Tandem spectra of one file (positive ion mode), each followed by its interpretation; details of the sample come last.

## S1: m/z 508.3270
m/z 81.034 intensidad 1
m/z 81.070 intensidad 1
m/z 82.066 intensidad 1
m/z 93.070 intensidad 3 "C7H9+"
m/z 107.086 intensidad 1
m/z 109.065 intensidad 1
m/z 110.097 intensidad 44 "C7H12N+"
m/z 117.890 intensidad 1
m/z 140.068 intensidad 1
m/z 161.096 intensidad 1
m/z 190.884 intensidad 1
m/z 240.725 intensidad 1
m/z 349.731 intensidad 1
m/z 350.270 intensidad 1
m/z 358.852 intensidad 1
m/z 416.317 intensidad 3 "C26H42NO3+ (C2H4O4 lost)"
m/z 434.328 intensidad 9 "C26H44NO4+ (C2H2O3 lost)"
m/z 454.296 intensidad 1
m/z 472.307 intensidad 13 "C28H42NO5+ (2 H2O lost)"
m/z 490.317 intensidad 51 "C28H44NO6+ (H2O lost)"
m/z 508.328 intensidad 100 "C28H46NO7+ (precursor)"
The ion is C28H46NO7+. RT = 378 s

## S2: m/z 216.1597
m/z 85.065 intensidad 4
m/z 115.075 intensidad 3
m/z 132.102 intensidad 100 "C6H14NO2+ (C5H8O lost)"
m/z 156.139 intensidad 22 "C9H18NO+ (C2H4O2 lost)"
m/z 184.133 intensidad 12 "C10H18NO2+ (CH4O lost)"
m/z 216.159 intensidad 5 "C11H22NO3+ (precursor)"
Likely formula C11H21NO3 ([M+H]+, ion C11H22NO3+). RT = 379 s

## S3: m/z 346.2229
m/z 87.044 intensidad 31 "C4H7O2+"
m/z 89.060 intensidad 12 "C4H9O2+"
m/z 91.054 intensidad 100 "C7H7+"
m/z 131.070 intensidad 15 "C6H11O3+"
m/z 133.086 intensidad 7 "C6H13O3+"
m/z 151.097 intensidad 8 "C6H15O4+"
m/z 175.097 intensidad 4
m/z 177.112 intensidad 1
m/z 219.123 intensidad 1
m/z 223.133 intensidad 1
m/z 329.196 intensidad 11 "C17H29O6+ (NH3 lost)"
The ion is C17H32NO6+. RT = 381 s

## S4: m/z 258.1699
m/z 85.065 intensidad 1
m/z 93.070 intensidad 1
m/z 111.081 intensidad 50 "C7H11O+"
m/z 113.060 intensidad 100 "C6H9O2+"
m/z 119.086 intensidad 1
m/z 121.101 intensidad 5 "C9H13+"
m/z 149.133 intensidad 1
m/z 159.117 intensidad 1
m/z 177.128 intensidad 9 "C12H17O+ (CH7NO3 lost)"
m/z 195.138 intensidad 12 "C12H19O2+ (CH5NO2 lost)"
m/z 205.122 intensidad 9 "C13H17O2+ (2 H2O + NH3 lost)"
m/z 223.133 intensidad 43 "C13H19O3+ (H2O + NH3 lost)"
m/z 241.144 intensidad 29 "C13H21O4+ (NH3 lost)"
m/z 258.170 intensidad 6 "C13H24NO4+ (precursor)"
The ion is C13H24NO4+. RT = 382 s

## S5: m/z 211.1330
m/z 81.070 intensidad 7 "C6H9+"
m/z 85.065 intensidad 21 "C5H9O+"
m/z 86.097 intensidad 5
m/z 107.086 intensidad 20 "C8H11+"
m/z 109.065 intensidad 40 "C7H9O+"
m/z 109.101 intensidad 10 "C8H13+"
m/z 113.060 intensidad 42 "C6H9O2+ (C6H10O lost)"
m/z 115.075 intensidad 5 "C6H11O2+ (C6H8O lost)"
m/z 119.086 intensidad 17 "C9H11+ (C3H8O3 lost)"
m/z 121.101 intensidad 8 "C9H13+ (C3H6O3 lost)"
m/z 123.081 intensidad 15 "C8H11O+ (C4H8O2 lost)"
m/z 123.117 intensidad 19 "C9H15+ (C3H4O3 lost)"
m/z 133.101 intensidad 7 "C10H13+ (C2H6O3 lost)"
m/z 135.081 intensidad 82 "C9H11O+ (C3H8O2 lost)"
m/z 147.117 intensidad 30 "C11H15+ (CH2O2 + H2O lost)"
m/z 151.076 intensidad 5 "C9H11O2+ (C3H8O lost)"
m/z 151.112 intensidad 100 "C10H15O+ (C2H4O2 lost)"
m/z 157.102 intensidad 5 "C12H13+ (3 H2O lost)"
m/z 165.128 intensidad 10 "C11H17O+ (CH2O2 lost)"
m/z 175.112 intensidad 22 "C12H15O+ (2 H2O lost)"
m/z 179.071 intensidad 6
m/z 193.123 intensidad 27 "C12H17O2+ (H2O lost)"
Likely formula C12H18O3 ([M+H]+, ion C12H19O3+). RT = 383 s

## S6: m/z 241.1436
m/z 81.070 intensidad 2
m/z 85.065 intensidad 3
m/z 93.070 intensidad 4 "C7H9+"
m/z 107.086 intensidad 4 "C8H11+"
m/z 109.101 intensidad 3
m/z 111.081 intensidad 37 "C7H11O+"
m/z 113.060 intensidad 100 "C6H9O2+"
m/z 119.086 intensidad 4 "C9H11+"
m/z 121.065 intensidad 2
m/z 121.101 intensidad 10 "C9H13+"
m/z 123.081 intensidad 3
m/z 135.117 intensidad 3
m/z 149.096 intensidad 4 "C10H13O+ (C3H8O3 lost)"
m/z 149.133 intensidad 3
m/z 159.117 intensidad 4
m/z 163.112 intensidad 3
m/z 177.128 intensidad 13 "C12H17O+ (CH2O2 + H2O lost)"
m/z 181.087 intensidad 2
m/z 195.138 intensidad 7 "C12H19O2+ (CH2O2 lost)"
m/z 205.123 intensidad 10 "C13H17O2+ (2 H2O lost)"
m/z 223.133 intensidad 21 "C13H19O3+ (H2O lost)"
m/z 241.142 intensidad 3 "C13H21O4+ (precursor)"
The ion is C13H21O4+. Co-elutes with S4, which gives this ion as a fragment: possibly formed in the source. RT = 384 s

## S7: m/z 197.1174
m/z 81.070 intensidad 11 "C6H9+"
m/z 91.054 intensidad 9 "C7H7+"
m/z 93.070 intensidad 13 "C7H9+"
m/z 95.086 intensidad 14 "C7H11+"
m/z 105.070 intensidad 13 "C8H9+ (C3H8O3 lost)"
m/z 107.086 intensidad 27 "C8H11+ (C3H6O3 lost)"
m/z 109.065 intensidad 9 "C7H9O+ (C4H8O2 lost)"
m/z 109.101 intensidad 25 "C8H13+ (C3H4O3 lost)"
m/z 119.086 intensidad 34 "C9H11+ (C2H6O3 lost)"
m/z 123.081 intensidad 35 "C8H11O+ (C3H6O2 lost)"
m/z 133.101 intensidad 27 "C10H13+ (CH2O2 + H2O lost)"
m/z 135.117 intensidad 37 "C10H15+ (CH2O3 lost)"
m/z 137.060 intensidad 10 "C8H9O2+ (C3H8O lost)"
m/z 137.096 intensidad 100 "C9H13O+ (C2H4O2 lost)"
m/z 138.066 intensidad 12
m/z 139.075 intensidad 8 "C8H11O2+ (C3H6O lost)"
m/z 147.081 intensidad 7 "C10H11O+ (CH6O2 lost)"
m/z 151.112 intensidad 11 "C10H15O+ (CH2O2 lost)"
m/z 161.096 intensidad 20 "C11H13O+ (2 H2O lost)"
m/z 165.091 intensidad 63 "C10H13O2+ (CH4O lost)"
m/z 179.107 intensidad 81 "C11H15O2+ (H2O lost)"
m/z 197.116 intensidad 56 "C11H17O3+ (precursor)"
Ion C11H17O3+; neutral C11H16O3, RDBE 4; structure open. RT = 389 s

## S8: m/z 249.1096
m/z 81.070 intensidad 2 "C6H9+"
m/z 93.070 intensidad 2 "C7H9+"
m/z 105.070 intensidad 3 "C8H9+"
m/z 119.086 intensidad 3 "C9H11+"
m/z 121.101 intensidad 3 "C9H13+"
m/z 147.081 intensidad 5 "C10H11O+"
m/z 151.076 intensidad 3 "C9H11O2+ (C3H7NaO2 lost)"
m/z 161.095 intensidad 7 "C9H14NaO+ (C3H4O3 lost)"
m/z 171.117 intensidad 3
m/z 175.075 intensidad 4 "C11H11O2+ (CH7NaO2 lost)"
m/z 189.092 intensidad 3 "C12H13O2+ (H5NaO2 lost)"
m/z 189.128 intensidad 6
m/z 191.068 intensidad 25 "C9H12NaO3+ (C3H6O lost)"
m/z 193.086 intensidad 6 "C11H13O3+ (CH5NaO lost)"
m/z 203.105 intensidad 6 "C11H16NaO2+ (CH2O2 lost)"
m/z 203.143 intensidad 3
m/z 213.127 intensidad 5
m/z 231.101 intensidad 3
m/z 231.138 intensidad 7
m/z 232.040 intensidad 5
m/z 234.018 intensidad 3
m/z 249.110 intensidad 100 "C12H18NaO4+ (precursor)"
Likely formula C12H18O4 ([M+Na]+, ion C12H18NaO4+). RT = 391 s

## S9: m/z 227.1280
m/z 87.044 intensidad 4 "C4H7O2+"
m/z 93.070 intensidad 3
m/z 95.086 intensidad 3
m/z 99.044 intensidad 19 "C5H7O2+"
m/z 107.086 intensidad 22 "C8H11+"
m/z 109.065 intensidad 4
m/z 111.044 intensidad 10 "C6H7O2+"
m/z 115.039 intensidad 48 "C5H7O3+"
m/z 121.101 intensidad 10 "C9H13+"
m/z 123.081 intensidad 16 "C8H11O+"
m/z 125.060 intensidad 3
m/z 125.096 intensidad 7 "C8H13O+"
m/z 139.112 intensidad 6 "C9H15O+ (C3H4O3 lost)"
m/z 149.096 intensidad 12 "C10H13O+ (C2H6O3 lost)"
m/z 153.091 intensidad 11 "C9H13O2+ (C3H6O2 lost)"
m/z 167.107 intensidad 100 "C10H15O2+ (C2H4O2 lost)"
m/z 181.122 intensidad 10 "C11H17O2+ (CH2O2 lost)"
m/z 185.117 intensidad 4
m/z 195.102 intensidad 23 "C11H15O3+ (CH4O lost)"
m/z 199.133 intensidad 33 "C11H19O3+ (CO lost)"
m/z 209.117 intensidad 4 "C12H17O3+ (H2O lost)"
m/z 227.128 intensidad 5 "C12H19O4+ (precursor)"
The ion is C12H19O4+. RT = 393 s

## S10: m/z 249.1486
m/z 105.070 intensidad 24 "C8H9+"
m/z 109.065 intensidad 15 "C7H9O+"
m/z 119.086 intensidad 28 "C9H11+"
m/z 133.065 intensidad 33 "C9H9O+"
m/z 143.086 intensidad 14 "C11H11+"
m/z 145.101 intensidad 22 "C11H13+"
m/z 147.081 intensidad 30 "C10H11O+"
m/z 149.060 intensidad 20 "C9H9O2+"
m/z 149.096 intensidad 22 "C10H13O+"
m/z 151.075 intensidad 29 "C9H11O2+ (C6H10O lost)"
m/z 157.102 intensidad 17 "C12H13+ (C3H8O3 lost)"
m/z 159.117 intensidad 13 "C12H15+ (C3H6O3 lost)"
m/z 163.075 intensidad 14 "C10H11O2+ (C5H10O lost)"
m/z 171.117 intensidad 14 "C13H15+ (C2H6O3 lost)"
m/z 175.076 intensidad 35 "C11H11O2+ (C4H10O lost)"
m/z 185.133 intensidad 22 "C14H17+ (CH2O2 + H2O lost)"
m/z 189.128 intensidad 26 "C13H17O+ (C2H4O2 lost)"
m/z 193.086 intensidad 100 "C11H13O3+ (C4H8 lost)"
m/z 195.117 intensidad 28 "C15H15+ (3 H2O lost)"
m/z 213.128 intensidad 89 "C15H17O+ (2 H2O lost)"
m/z 231.138 intensidad 53 "C15H19O2+ (H2O lost)"
m/z 249.148 intensidad 82 "C15H21O3+ (precursor)"
The ion is C15H21O3+. RT = 395 s

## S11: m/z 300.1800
m/z 107.086 intensidad 9 "C8H11+"
m/z 111.081 intensidad 6 "C7H11O+"
m/z 113.060 intensidad 12 "C6H9O2+"
m/z 123.080 intensidad 7 "C8H11O+"
m/z 125.097 intensidad 4
m/z 137.096 intensidad 3
m/z 139.076 intensidad 5 "C8H11O2+"
m/z 153.091 intensidad 7 "C9H13O2+"
m/z 163.112 intensidad 5 "C11H15O+"
m/z 177.128 intensidad 5 "C12H17O+"
m/z 181.086 intensidad 17 "C10H13O3+"
m/z 181.122 intensidad 9 "C11H17O2+"
m/z 195.138 intensidad 3
m/z 205.123 intensidad 6 "C13H17O2+ (C2H9NO3 lost)"
m/z 207.102 intensidad 11 "C12H15O3+ (C3H11NO2 lost)"
m/z 219.139 intensidad 7 "C14H19O2+ (CH7NO3 lost)"
m/z 223.133 intensidad 33 "C13H19O3+ (C2H7NO2 lost)"
m/z 225.113 intensidad 29 "C12H17O4+ (C3H9NO lost)"
m/z 247.133 intensidad 10 "C15H19O3+ (2 H2O + NH3 lost)"
m/z 259.130 intensidad 44
m/z 265.144 intensidad 39 "C15H21O4+ (H2O + NH3 lost)"
m/z 283.154 intensidad 100 "C15H23O5+ (NH3 lost)"
Likely formula C15H22O5 ([M+NH4]+, ion C15H26NO5+). RT = 395 s

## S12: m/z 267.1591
m/z 95.049 intensidad 13 "C6H7O+"
m/z 105.070 intensidad 14 "C8H9+"
m/z 107.086 intensidad 12 "C8H11+"
m/z 119.086 intensidad 17 "C9H11+"
m/z 121.065 intensidad 12 "C8H9O+"
m/z 123.081 intensidad 17 "C8H11O+"
m/z 133.065 intensidad 12 "C9H9O+"
m/z 145.101 intensidad 14 "C11H13+"
m/z 147.081 intensidad 19 "C10H11O+"
m/z 149.060 intensidad 16 "C9H9O2+"
m/z 149.096 intensidad 20 "C10H13O+"
m/z 151.076 intensidad 61 "C9H11O2+"
m/z 165.091 intensidad 11 "C10H13O2+"
m/z 175.076 intensidad 24
m/z 185.133 intensidad 12 "C14H17+ (CH6O4 lost)"
m/z 189.128 intensidad 26 "C13H17O+ (C2H6O3 lost)"
m/z 193.086 intensidad 79 "C11H13O3+ (C4H10O lost)"
m/z 195.117 intensidad 11 "C15H15+ (H8O4 lost)"
m/z 213.128 intensidad 56 "C15H17O+ (3 H2O lost)"
m/z 231.138 intensidad 47 "C15H19O2+ (2 H2O lost)"
m/z 249.149 intensidad 100 "C15H21O3+ (H2O lost)"
m/z 267.156 intensidad 19 "C15H23O4+ (precursor)"
The ion is C15H23O4+. RT = 396 s

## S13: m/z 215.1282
m/z 81.070 intensidad 2
m/z 91.054 intensidad 2
m/z 95.049 intensidad 2
m/z 95.086 intensidad 10 "C7H11+"
m/z 109.065 intensidad 2
m/z 109.101 intensidad 68 "C8H13+"
m/z 113.060 intensidad 30 "C6H9O2+"
m/z 119.086 intensidad 13 "C9H11+ (C2H8O4 lost)"
m/z 123.081 intensidad 2
m/z 127.112 intensidad 2
m/z 129.054 intensidad 2
m/z 137.096 intensidad 100 "C9H13O+ (C2H6O3 lost)"
m/z 147.081 intensidad 2
m/z 155.107 intensidad 12 "C9H15O2+ (C2H4O2 lost)"
m/z 165.091 intensidad 34 "C10H13O2+ (CH6O2 lost)"
m/z 169.123 intensidad 37 "C10H17O2+ (CH2O2 lost)"
m/z 179.107 intensidad 6 "C11H15O2+ (2 H2O lost)"
m/z 183.102 intensidad 2
m/z 197.117 intensidad 5 "C11H17O3+ (H2O lost)"
m/z 198.149 intensidad 1
m/z 201.112 intensidad 10 "C10H17O4+ (CH2 lost)"
m/z 215.126 intensidad 3 "C11H19O4+ (precursor)"
Likely formula C11H18O4 ([M+H]+, ion C11H19O4+). RT = 396 s

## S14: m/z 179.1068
m/z 81.070 intensidad 12 "C6H9+ (C5H6O2 lost)"
m/z 91.054 intensidad 30 "C7H7+ (C4H8O2 lost)"
m/z 93.070 intensidad 13 "C7H9+ (C4H6O2 lost)"
m/z 95.049 intensidad 22 "C6H7O+ (C5H8O lost)"
m/z 95.086 intensidad 12 "C7H11+ (C4H4O2 lost)"
m/z 105.070 intensidad 100 "C8H9+ (C3H6O2 lost)"
m/z 107.086 intensidad 13 "C8H11+ (C3H4O2 lost)"
m/z 109.065 intensidad 30 "C7H9O+ (C4H6O lost)"
m/z 119.086 intensidad 79 "C9H11+ (C2H4O2 lost)"
m/z 121.065 intensidad 13 "C8H9O+ (C3H6O lost)"
m/z 121.101 intensidad 17 "C9H13+ (C2H2O2 lost)"
m/z 123.044 intensidad 34 "C7H7O2+ (C4H8 lost)"
m/z 123.081 intensidad 21 "C8H11O+ (C3H4O lost)"
m/z 123.117 intensidad 19 "C9H15+ (C2O2 lost)"
m/z 133.101 intensidad 65 "C10H13+ (CH2O2 lost)"
m/z 137.060 intensidad 23 "C8H9O2+ (C3H6 lost)"
m/z 137.096 intensidad 27 "C9H13O+ (C2H2O lost)"
m/z 147.081 intensidad 14 "C10H11O+ (CH4O lost)"
m/z 151.112 intensidad 23 "C10H15O+ (CO lost)"
m/z 155.975 intensidad 12
m/z 161.097 intensidad 47 "C11H13O+ (H2O lost)"
m/z 179.107 intensidad 77 "C11H15O2+ (precursor)"
The ion is C11H15O2+. May be an in-source fragment. RT = 398 s

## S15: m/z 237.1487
m/z 107.086 intensidad 11 "C8H11+"
m/z 109.065 intensidad 9 "C7H9O+"
m/z 119.086 intensidad 9 "C9H11+"
m/z 121.101 intensidad 9 "C9H13+"
m/z 123.081 intensidad 29 "C8H11O+"
m/z 131.086 intensidad 10 "C10H11+"
m/z 133.101 intensidad 12 "C10H13+"
m/z 135.081 intensidad 10 "C9H11O+"
m/z 137.096 intensidad 10 "C9H13O+"
m/z 149.096 intensidad 9 "C10H13O+ (C4H8O2 lost)"
m/z 159.117 intensidad 29 "C12H15+ (C2H6O3 lost)"
m/z 163.075 intensidad 12 "C10H11O2+ (C4H10O lost)"
m/z 173.133 intensidad 8 "C13H17+ (CH2O2 + H2O lost)"
m/z 177.092 intensidad 10 "C11H13O2+ (C3H8O lost)"
m/z 177.128 intensidad 24 "C12H17O+ (C2H4O2 lost)"
m/z 179.071 intensidad 14 "C10H11O3+ (C4H10 lost)"
m/z 179.107 intensidad 13 "C11H15O2+ (C3H6O lost)"
m/z 181.086 intensidad 11 "C10H13O3+ (C4H8 lost)"
m/z 191.143 intensidad 14 "C13H19O+ (CH2O2 lost)"
m/z 219.103 intensidad 11
m/z 219.138 intensidad 18 "C14H19O2+ (H2O lost)"
m/z 237.148 intensidad 100 "C14H21O3+ (precursor)"
Likely formula C14H20O3 ([M+H]+, ion C14H21O3+). RT = 399 s.
Possible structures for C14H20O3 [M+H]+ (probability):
CC(=O)C=C(C)C12OOC(C=C1C)CC2(C)C (26%)
CC(=O)C=C(C)C12OC1(C)C1OC1CC2(C)C (5%)
CC(=O)C=CC12OC1(C)C1(CCC2(C)C)CO1 (3%)
other (66%)

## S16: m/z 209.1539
m/z 84.960 intensidad 36
m/z 93.070 intensidad 20 "C7H9+"
m/z 107.086 intensidad 33 "C8H11+"
m/z 109.065 intensidad 21 "C7H9O+"
m/z 109.101 intensidad 100 "C8H13+"
m/z 121.101 intensidad 40 "C9H13+ (C4H8O2 lost)"
m/z 131.086 intensidad 19 "C10H11+ (C3H10O2 lost)"
m/z 133.101 intensidad 31 "C10H13+ (C3H8O2 lost)"
m/z 135.081 intensidad 35 "C9H11O+ (C4H10O lost)"
m/z 135.117 intensidad 54 "C10H15+ (C3H6O2 lost)"
m/z 145.101 intensidad 20 "C11H13+ (C2H8O2 lost)"
m/z 149.060 intensidad 13
m/z 149.096 intensidad 59 "C10H13O+ (C3H8O lost)"
m/z 149.132 intensidad 21 "C11H17+ (C2H4O2 lost)"
m/z 151.076 intensidad 16 "C9H11O2+ (C4H10 lost)"
m/z 151.112 intensidad 13 "C10H15O+ (C3H6O lost)"
m/z 163.112 intensidad 36 "C11H15O+ (C2H6O lost)"
m/z 173.133 intensidad 12 "C13H17+ (2 H2O lost)"
m/z 177.091 intensidad 18
m/z 191.107 intensidad 36
m/z 191.143 intensidad 35 "C13H19O+ (H2O lost)"
m/z 209.152 intensidad 28 "C13H21O2+ (precursor)"
The ion is C13H21O2+. RT = 403 s

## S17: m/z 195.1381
m/z 79.054 intensidad 2
m/z 81.070 intensidad 2
m/z 83.086 intensidad 2
m/z 85.065 intensidad 9 "C5H9O+"
m/z 91.054 intensidad 2
m/z 93.070 intensidad 14 "C7H9+"
m/z 95.086 intensidad 4
m/z 105.070 intensidad 3
m/z 107.086 intensidad 15 "C8H11+ (C4H8O2 lost)"
m/z 109.101 intensidad 11 "C8H13+ (C4H6O2 lost)"
m/z 111.081 intensidad 12 "C7H11O+ (C5H8O lost)"
m/z 119.086 intensidad 20 "C9H11+ (C3H8O2 lost)"
m/z 121.101 intensidad 82 "C9H13+ (C3H6O2 lost)"
m/z 125.133 intensidad 2
m/z 135.081 intensidad 3
m/z 135.117 intensidad 12 "C10H15+ (C2H4O2 lost)"
m/z 137.096 intensidad 100 "C9H13O+ (C3H6O lost)"
m/z 149.133 intensidad 24 "C11H17+ (CH2O2 lost)"
m/z 153.128 intensidad 3
m/z 159.117 intensidad 7 "C12H15+ (2 H2O lost)"
m/z 177.128 intensidad 29 "C12H17O+ (H2O lost)"
m/z 195.138 intensidad 34 "C12H19O2+ (precursor)"
The ion is C12H19O2+. RT = 404 s

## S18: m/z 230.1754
m/z 83.086 intensidad 2
m/z 85.065 intensidad 2
m/z 93.070 intensidad 2
m/z 95.086 intensidad 2
m/z 107.086 intensidad 4
m/z 109.101 intensidad 6 "C8H13+"
m/z 111.081 intensidad 6 "C7H11O+"
m/z 119.086 intensidad 8 "C9H11+"
m/z 121.101 intensidad 30 "C9H13+"
m/z 125.132 intensidad 1
m/z 135.117 intensidad 5 "C10H15+ (C2H9NO3 lost)"
m/z 137.096 intensidad 36 "C9H13O+ (C3H11NO2 lost)"
m/z 149.133 intensidad 23 "C11H17+ (CH7NO3 lost)"
m/z 153.128 intensidad 4 "C10H17O+ (C2H7NO2 lost)"
m/z 155.107 intensidad 2
m/z 159.117 intensidad 5 "C12H15+ (H9NO3 lost)"
m/z 167.143 intensidad 3
m/z 177.128 intensidad 39 "C12H17O+ (2 H2O + NH3 lost)"
m/z 195.138 intensidad 100 "C12H19O2+ (H2O + NH3 lost)"
m/z 213.149 intensidad 12 "C12H21O3+ (NH3 lost)"
Likely formula C12H20O3 ([M+NH4]+, ion C12H24NO3+). RT = 405 s

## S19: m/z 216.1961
m/z 81.070 intensidad 28 "C6H9+"
m/z 83.086 intensidad 48 "C6H11+"
m/z 93.070 intensidad 9 "C7H9+"
m/z 95.085 intensidad 30 "C7H11+"
m/z 97.065 intensidad 21 "C6H9O+"
m/z 97.101 intensidad 40 "C7H13+"
m/z 100.076 intensidad 6 "C5H10NO+"
m/z 107.086 intensidad 39 "C8H11+"
m/z 109.101 intensidad 8 "C8H13+"
m/z 111.081 intensidad 18 "C7H11O+"
m/z 121.101 intensidad 31 "C9H13+ (C3H13NO2 lost)"
m/z 123.117 intensidad 4 "C9H15+ (C3H11NO2 lost)"
m/z 125.096 intensidad 18
m/z 132.102 intensidad 17 "C6H14NO2+ (C6H12 lost)"
m/z 135.117 intensidad 6 "C10H15+ (C2H11NO2 lost)"
m/z 139.148 intensidad 4 "C10H19+ (C2H7NO2 lost)"
m/z 151.938 intensidad 7
m/z 163.148 intensidad 100 "C12H19+ (2 H2O + NH3 lost)"
m/z 181.159 intensidad 60 "C12H21O+ (H2O + NH3 lost)"
m/z 198.093 intensidad 5
m/z 198.185 intensidad 27 "C12H24NO+ (H2O lost)"
m/z 216.195 intensidad 8 "C12H26NO2+ (precursor)"
The ion is C12H26NO2+. RT = 406 s

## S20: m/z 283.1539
m/z 97.065 intensidad 35 "C6H9O+"
m/z 107.086 intensidad 27 "C8H11+"
m/z 109.065 intensidad 24 "C7H9O+"
m/z 113.060 intensidad 24 "C6H9O2+"
m/z 119.086 intensidad 21 "C9H11+"
m/z 123.081 intensidad 18 "C8H11O+"
m/z 137.096 intensidad 17 "C9H13O+"
m/z 139.076 intensidad 100 "C8H11O2+"
m/z 159.117 intensidad 27 "C12H15+"
m/z 161.096 intensidad 17 "C11H13O+"
m/z 163.112 intensidad 18 "C11H15O+"
m/z 177.128 intensidad 32 "C12H17O+"
m/z 181.086 intensidad 31 "C10H13O3+"
m/z 187.112 intensidad 16 "C13H15O+ (C2H8O4 lost)"
m/z 203.143 intensidad 47 "C14H19O+ (CH4O4 lost)"
m/z 205.122 intensidad 43 "C13H17O2+ (C2H6O3 lost)"
m/z 219.138 intensidad 28 "C14H19O2+ (CH2O2 + H2O lost)"
m/z 223.133 intensidad 51 "C13H19O3+ (C2H4O2 lost)"
m/z 237.149 intensidad 28 "C14H21O3+ (CH2O2 lost)"
m/z 247.133 intensidad 31 "C15H19O3+ (2 H2O lost)"
m/z 265.143 intensidad 37
m/z 283.153 intensidad 43 "C15H23O5+ (precursor)"
Likely formula C15H22O5 ([M+H]+, ion C15H23O5+). RT = 409 s.
Possible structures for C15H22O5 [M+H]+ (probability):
artemisinin, CC1CCC2C(C)C(=O)OC3OC4(C)CCC1C32OO4 (16%)
CC1CCC2CC(=O)OC3(C)OC4(C)CCC1C23OO4 (10%)
CC1C(=O)OC2OC3(C)CCC4(OO3)C(C)CCC1C24 (6%)
CC(=O)OC1CCC(C)(C)C23C=CC(C)(OO2)OC13C (3%)
other (65%)

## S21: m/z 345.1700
m/z 81.070 intensidad 4 "C6H9+"
m/z 97.065 intensidad 4 "C6H9O+"
m/z 109.065 intensidad 5 "C7H9O+"
m/z 119.086 intensidad 9 "C9H11+"
m/z 121.101 intensidad 7 "C9H13+"
m/z 149.097 intensidad 4 "C10H13O+"
m/z 157.102 intensidad 4 "C12H13+"
m/z 159.118 intensidad 4 "C12H15+"
m/z 173.096 intensidad 4 "C12H13O+"
m/z 191.070 intensidad 7 "C11H11O3+"
m/z 193.050 intensidad 4 "C10H9O4+"
m/z 217.087 intensidad 4
m/z 239.143 intensidad 7 "C17H19O+"
m/z 243.102 intensidad 4 "C15H15O3+"
m/z 245.081 intensidad 9 "C14H13O4+"
m/z 267.138 intensidad 7 "C18H19O2+ (C2H6O3 lost)"
m/z 271.094 intensidad 6
m/z 285.149 intensidad 36 "C18H21O3+ (C2H4O2 lost)"
m/z 289.107 intensidad 14 "C16H17O5+ (C4H8 lost)"
m/z 299.165 intensidad 4 "C19H23O3+ (CH2O2 lost)"
m/z 327.159 intensidad 31 "C20H23O4+ (H2O lost)"
m/z 345.169 intensidad 100 "C20H25O5+ (precursor)"
The ion is C20H25O5+. RT = 411 s

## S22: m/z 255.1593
m/z 83.049 intensidad 20 "C5H7O+"
m/z 93.070 intensidad 22 "C7H9+"
m/z 107.086 intensidad 33 "C8H11+"
m/z 109.101 intensidad 29 "C8H13+"
m/z 111.044 intensidad 100 "C6H7O2+"
m/z 119.086 intensidad 23 "C9H11+"
m/z 121.102 intensidad 52 "C9H13+"
m/z 123.081 intensidad 22 "C8H11O+"
m/z 133.102 intensidad 20 "C10H13+"
m/z 135.081 intensidad 21 "C9H11O+"
m/z 137.096 intensidad 18 "C9H13O+"
m/z 149.096 intensidad 19 "C10H13O+"
m/z 159.117 intensidad 35 "C12H15+ (C2H8O4 lost)"
m/z 163.076 intensidad 17
m/z 173.133 intensidad 17 "C13H17+ (CH6O4 lost)"
m/z 177.092 intensidad 38 "C11H13O2+ (C3H10O2 lost)"
m/z 177.127 intensidad 23 "C12H17O+ (C2H6O3 lost)"
m/z 191.144 intensidad 24 "C13H19O+ (CH2O2 + H2O lost)"
m/z 209.154 intensidad 23 "C13H21O2+ (CH2O2 lost)"
m/z 219.139 intensidad 47 "C14H19O2+ (2 H2O lost)"
m/z 237.149 intensidad 32 "C14H21O3+ (H2O lost)"
m/z 255.158 intensidad 58 "C14H23O4+ (precursor)"
Likely formula C14H22O4 ([M+H]+, ion C14H23O4+). RT = 421 s

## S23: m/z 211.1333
m/z 81.070 intensidad 3
m/z 86.097 intensidad 4
m/z 105.070 intensidad 3
m/z 107.086 intensidad 11 "C8H11+"
m/z 109.065 intensidad 4
m/z 109.101 intensidad 7 "C8H13+"
m/z 113.060 intensidad 3
m/z 115.076 intensidad 4 "C6H11O2+ (C6H8O lost)"
m/z 119.086 intensidad 15 "C9H11+ (C3H8O3 lost)"
m/z 121.101 intensidad 5 "C9H13+ (C3H6O3 lost)"
m/z 123.081 intensidad 12 "C8H11O+ (C4H8O2 lost)"
m/z 123.117 intensidad 12 "C9H15+ (C3H4O3 lost)"
m/z 133.101 intensidad 6 "C10H13+ (C2H6O3 lost)"
m/z 137.096 intensidad 5 "C9H13O+ (C3H6O2 lost)"
m/z 147.117 intensidad 29 "C11H15+ (CH2O2 + H2O lost)"
m/z 149.133 intensidad 3
m/z 151.077 intensidad 4
m/z 151.112 intensidad 100 "C10H15O+ (C2H4O2 lost)"
m/z 165.128 intensidad 8 "C11H17O+ (CH2O2 lost)"
m/z 175.112 intensidad 12 "C12H15O+ (2 H2O lost)"
m/z 193.123 intensidad 18 "C12H17O2+ (H2O lost)"
m/z 211.132 intensidad 6 "C12H19O3+ (precursor)"
Likely formula C12H18O3 ([M+H]+, ion C12H19O3+). RT = 421 s.
Possible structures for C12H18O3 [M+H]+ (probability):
Jasmonic acid, CCC=CCC1C(=O)CCC1CC(=O)O (18%)
CCCc1oc(CCC(=O)O)c(C)c1C (in silico) (9%)
other (73%)

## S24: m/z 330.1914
m/z 87.044 intensidad 11 "C4H7O2+"
m/z 88.022 intensidad 3
m/z 91.054 intensidad 100 "C7H7+"
m/z 95.086 intensidad 4
m/z 109.065 intensidad 3
m/z 117.055 intensidad 5 "C5H9O3+"
m/z 119.086 intensidad 4 "C9H11+"
m/z 121.101 intensidad 3
m/z 123.080 intensidad 3
m/z 131.086 intensidad 3
m/z 156.102 intensidad 5 "C8H14NO2+"
m/z 159.118 intensidad 3
m/z 184.074 intensidad 10
m/z 193.123 intensidad 3
m/z 235.132 intensidad 3
m/z 263.129 intensidad 4
m/z 267.160 intensidad 3
m/z 277.146 intensidad 3
m/z 281.137 intensidad 4
m/z 289.142 intensidad 5
m/z 295.155 intensidad 4 "C16H23O5+ (H2O + NH3 lost)"
m/z 313.164 intensidad 10
Likely formula C16H24O6 ([M+NH4]+, ion C16H28NO6+). RT = 423 s

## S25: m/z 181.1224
m/z 79.055 intensidad 27 "C6H7+"
m/z 81.070 intensidad 2
m/z 83.049 intensidad 1
m/z 91.054 intensidad 7 "C7H7+ (C4H10O2 lost)"
m/z 93.070 intensidad 29 "C7H9+ (C4H8O2 lost)"
m/z 95.049 intensidad 2
m/z 101.060 intensidad 1
m/z 105.070 intensidad 11 "C8H9+ (C3H8O2 lost)"
m/z 107.049 intensidad 1
m/z 107.086 intensidad 100 "C8H11+ (C3H6O2 lost)"
m/z 109.065 intensidad 1
m/z 119.086 intensidad 3
m/z 121.065 intensidad 2
m/z 121.101 intensidad 49 "C9H13+ (C2H4O2 lost)"
m/z 123.080 intensidad 2
m/z 125.060 intensidad 2
m/z 131.086 intensidad 26 "C10H11+ (CH6O2 lost)"
m/z 135.081 intensidad 1
m/z 140.068 intensidad 2
m/z 149.096 intensidad 61 "C10H13O+ (CH4O lost)"
m/z 163.112 intensidad 2
m/z 181.122 intensidad 3 "C11H17O2+ (precursor)"
The ion is C11H17O2+. RT = 425 s

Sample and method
Source: Pseudo-nitzschia multiseries
MS platform: Q-Exactive
Run details: material: culture dissolved organic matter; extract: unfiltered
Project: Pseudonitzschia Metabolomes
Repository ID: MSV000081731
